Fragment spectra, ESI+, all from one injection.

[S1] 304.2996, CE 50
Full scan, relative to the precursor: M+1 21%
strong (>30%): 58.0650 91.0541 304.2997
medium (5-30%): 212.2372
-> Benzododecinium, CCCCCCCCCCCC[N+](C)(C)Cc1ccccc1 or a close isomer (C21H38N, [M]+). Class: Benzene and substituted derivatives. It comes off at 0.8 min.
Fragment ions: 58.0650 C3H8N+; 91.0541 C7H7+; 212.2372 C14H30N+ loss of C7H8; 304.2997 C21H38N+ precursor
Possible structures for C21H38N [M]+ (probability): Benzododecinium, CCCCCCCCCCCC[N+](C)(C)Cc1ccccc1: 97%; not listed: 3%

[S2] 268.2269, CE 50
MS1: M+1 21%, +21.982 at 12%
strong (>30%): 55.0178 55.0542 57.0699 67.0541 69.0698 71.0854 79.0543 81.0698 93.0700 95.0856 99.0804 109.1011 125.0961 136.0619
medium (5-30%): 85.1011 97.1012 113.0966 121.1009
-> Composition C16H30NO2+; not identified further. It comes off at 0.8 min.
Fragment ions: 55.0178 C3H3O+; 55.0542 C4H7+; 57.0699 C4H9+; 67.0541 C5H7+; 69.0698 C5H9+ loss of C11H21NO2; 71.0854 C5H11+ loss of C11H19NO2; 79.0543 C6H7+ loss of C10H23NO2; 81.0698 C6H9+ loss of C10H21NO2; 85.1011 C6H13+ loss of C10H17NO2; 93.0700 C7H9+ loss of C9H21NO2; 95.0856 C7H11+ loss of C9H19NO2; 97.1012 C7H13+ loss of C9H17NO2; 99.0804 C6H11O+ loss of C10H19NO; 109.1011 C8H13+ loss of C8H17NO2; 113.0966 C7H13O+ loss of C9H17NO; 121.1009 C9H13+ loss of C7H17NO2; 125.0961 C8H13O+ loss of C8H17NO

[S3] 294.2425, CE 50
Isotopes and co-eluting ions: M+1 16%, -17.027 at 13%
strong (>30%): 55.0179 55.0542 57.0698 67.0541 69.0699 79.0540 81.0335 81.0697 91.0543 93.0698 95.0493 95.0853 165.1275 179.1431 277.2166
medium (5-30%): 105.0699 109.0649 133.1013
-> Composition C18H32NO2+; not identified further. It comes off at 0.8 min.
Fragment ions: 55.0179 C3H3O+; 55.0542 C4H7+; 57.0698 C4H9+; 67.0541 C5H7+; 69.0699 C5H9+; 79.0540 C6H7+; 81.0335 C5H5O+; 81.0697 C6H9+; 91.0543 C7H7+; 93.0698 C7H9+; 95.0493 C6H7O+ loss of C12H25NO; 95.0853 C7H11+ loss of C11H21NO2; 105.0699 C8H9+ loss of C10H23NO2; 109.0649 C7H9O+ loss of C11H23NO; 133.1013 C10H13+ loss of C8H19NO2; 165.1275 C11H17O+ loss of C7H15NO; 179.1431 C12H19O+ loss of C6H13NO; 277.2166 C18H29O2+ loss of NH3

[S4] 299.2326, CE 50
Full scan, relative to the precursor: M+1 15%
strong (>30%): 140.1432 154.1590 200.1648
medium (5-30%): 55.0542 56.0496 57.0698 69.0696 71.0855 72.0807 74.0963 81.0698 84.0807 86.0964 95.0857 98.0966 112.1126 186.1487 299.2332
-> Composition C16H31N2O3+; not identified further. It comes off at 0.8 min.
Fragment ions: 55.0542 C4H7+; 56.0496 C3H6N+; 57.0698 C4H9+; 69.0696 C5H9+; 71.0855 C5H11+; 72.0807 C4H10N+; 74.0963 C4H12N+; 81.0698 C6H9+; 84.0807 C5H10N+; 86.0964 C5H12N+; 95.0857 C7H11+; 98.0966 C6H12N+; 112.1126 C7H14N+ loss of C9H17NO3; 140.1432 C9H18N+ loss of C7H13NO3; 154.1590 C10H20N+ loss of C6H11NO3; 186.1487 C10H20NO2+ loss of C6H11NO; 200.1648 C11H22NO2+ loss of C5H9NO; 299.2332 C16H31N2O3+ precursor

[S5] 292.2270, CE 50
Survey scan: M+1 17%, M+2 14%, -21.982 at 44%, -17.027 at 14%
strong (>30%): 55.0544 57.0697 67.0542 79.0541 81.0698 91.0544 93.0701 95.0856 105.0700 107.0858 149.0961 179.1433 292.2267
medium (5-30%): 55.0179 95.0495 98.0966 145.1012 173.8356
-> Composition C18H30NO2+; not identified further. It comes off at 0.8 min.
Fragment ions: 55.0179 C3H3O+; 55.0544 C4H7+; 57.0697 C4H9+; 67.0542 C5H7+; 79.0541 C6H7+; 81.0698 C6H9+; 91.0544 C7H7+; 93.0701 C7H9+ loss of C11H21NO2; 95.0495 C6H7O+ loss of C12H23NO; 95.0856 C7H11+ loss of C11H19NO2; 98.0966 C6H12N+ loss of C12H18O2; 105.0700 C8H9+ loss of C10H21NO2; 107.0858 C8H11+ loss of C10H19NO2; 145.1012 C11H13+ loss of C7H17NO2; 149.0961 C10H13O+ loss of C8H17NO; 179.1433 C12H19O+ loss of C6H11NO; 292.2267 C18H30NO2+ precursor

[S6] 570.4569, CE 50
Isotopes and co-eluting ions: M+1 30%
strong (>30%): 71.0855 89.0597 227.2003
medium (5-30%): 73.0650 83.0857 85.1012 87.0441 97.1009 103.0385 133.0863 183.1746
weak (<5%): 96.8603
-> C29H64NO9+; most likely C29H60O9 as [M+NH4]+. No structure assigned. Class: Organooxygen compounds. It comes off at 0.7 min.
Fragment ions: 71.0855 C5H11+; 73.0650 C4H9O+; 83.0857 C6H11+; 85.1012 C6H13+; 87.0441 C4H7O2+; 89.0597 C4H9O2+; 97.1009 C7H13+; 103.0385 C4H7O3+; 133.0863 C6H13O3+; 183.1746 C12H23O+; 227.2003 C14H27O2+
Possible structures for C29H60O9 [M+NH4]+ (probability): CCCCCCCCCCCCCOCCOCCOCCOCCOCCOCCOCCOCCO: 30%; CC(C)CCCCCCCCCCOCCOCCOCCOCCOCCOCCOCCOCCO: 6%; CCCCCCCCCCCOCCOCCOCCOCCOCCOCCOCCOCCOCC (in silico): 5%; CCCCCCCCCCOCCOCCOCCOCCOCCOCCOCCOCCOC(C)C: 3%; not listed: 56%

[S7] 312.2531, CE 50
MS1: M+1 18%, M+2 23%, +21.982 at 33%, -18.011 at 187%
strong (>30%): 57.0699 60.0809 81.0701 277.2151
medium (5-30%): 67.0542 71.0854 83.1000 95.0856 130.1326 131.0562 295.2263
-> Composition C18H34NO3+; not identified further. It comes off at 0.8 min.
Fragment ions: 57.0699 C4H9+; 67.0542 C5H7+; 71.0854 C5H11+; 81.0701 C6H9+; 95.0856 C7H11+; 277.2151 C18H29O2+ loss of H2O + NH3; 295.2263 C18H31O3+ loss of NH3

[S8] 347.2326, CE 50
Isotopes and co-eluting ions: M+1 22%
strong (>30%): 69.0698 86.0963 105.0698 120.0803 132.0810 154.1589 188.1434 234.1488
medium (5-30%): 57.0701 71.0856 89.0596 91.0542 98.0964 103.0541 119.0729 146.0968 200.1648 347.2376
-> Composition C20H31N2O3+; not identified further. Class: Carboxylic acids and derivatives. It comes off at 0.8 min.
Fragment ions: 57.0701 C4H9+; 69.0698 C5H9+; 71.0856 C5H11+; 86.0963 C5H12N+; 91.0542 C7H7+; 98.0964 C6H12N+; 103.0541 C8H7+; 105.0698 C8H9+; 119.0729 C8H9N+•; 120.0803 C8H10N+; 132.0810 C9H10N+; 146.0968 C10H12N+; 154.1589 C10H20N+ loss of C10H11NO3; 188.1434 C13H18N+ loss of C7H13NO3; 200.1648 C11H22NO2+ loss of C9H9NO; 234.1488 C14H20NO2+ loss of C6H11NO

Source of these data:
Sample origin: Escherichia coli
Acquired on: Thermo Orbitrap Exploris 240
Sample metadata: material: culture supernatant; strain: clinical isolate; dose: 4x MIC; time: 0 h
Data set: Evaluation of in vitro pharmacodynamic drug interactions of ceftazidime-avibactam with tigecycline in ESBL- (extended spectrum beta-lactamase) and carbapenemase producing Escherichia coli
